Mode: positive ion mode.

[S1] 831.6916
strong (>30%): 283.263 [C18H35O2+] 311.294 [C20H39O2+]
medium (5-30%): 284.266 312.298
Result: Ion formula C48H95O10+; adduct and structure open. This ion alone may not settle the call. Retention time: 7.5 min.

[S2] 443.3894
strong (>30%): 339.324 [C22H43O2+]
medium (5-30%): 90.034 93.069 97.102 [C7H13+] 98.105 107.083 115.076 119.083 123.119 125.131 149.133 [C11H17+] 153.107 161.134 162.134 173.130 179.143 [C12H19O+] 187.149 193.159 [C13H21O+] 200.151 207.132 219.185 340.335 407.355 408.367 410.385 415.396 441.314 443.386 [C30H51O2+ precursor]
Result: Ion formula C30H51O2+; adduct and structure open. Retention time: 7.6 min.

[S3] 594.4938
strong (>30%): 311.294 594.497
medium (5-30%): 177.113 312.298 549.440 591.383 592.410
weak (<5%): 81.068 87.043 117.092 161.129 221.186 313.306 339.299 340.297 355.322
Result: Not annotated. Retention time: 6.6 min.

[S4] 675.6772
strong (>30%): 338.341 [C22H44NO+]
medium (5-30%): 83.085 [C6H11+] 97.102 [C7H13+] 121.102 [C9H13+] 321.314 [C22H41O+] 339.344
weak (<5%): 303.304 [C22H39+] 340.351
Result: Ion formula C44H87N2O2+; adduct and structure open. Retention time: 7.4 min.

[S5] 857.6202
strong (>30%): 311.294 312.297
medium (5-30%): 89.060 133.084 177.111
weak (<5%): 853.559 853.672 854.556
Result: Not annotated. Retention time: 6.1 min.

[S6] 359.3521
strong (>30%): 89.060 107.070 [C4H11O3+]
medium (5-30%): 85.101 [C6H13+] 99.117 [C7H15+] 357.317
weak (<5%): 357.257 357.276
Result: C22H47O3+; most likely C22H46O3 as [M+H]+. No structure assigned. Retention time: 7.5 min.
Possible structures for C22H46O3 [M+H]+ (probability): 2-(2-octadecoxyethoxy)ethanol, CCCCCCCCCCCCCCCCCCOCCOCCO 0.42 | 2-[2-(16-methylheptadecoxy)ethoxy]ethanol, CC(C)CCCCCCCCCCCCCCCOCCOCCO 0.06 | none of these 0.52

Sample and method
Organism: Homo sapiens
Instrument: maXis
Preparation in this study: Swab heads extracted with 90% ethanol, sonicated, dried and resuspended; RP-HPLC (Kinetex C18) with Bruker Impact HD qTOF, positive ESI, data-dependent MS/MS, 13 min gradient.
Study design: Fecal swab extracts from citizen-science participants were profiled by untargeted LC-MS/MS. The design compares people who reported no antibiotic use in the past year with those who used antibiotics recently.
Material: feces (swab extract)
Method: RP C18 LC-MS/MS positive, maXis qTOF
Extract: 90% ethanol
Project: AMG 500 antibiotics 09222016
MassIVE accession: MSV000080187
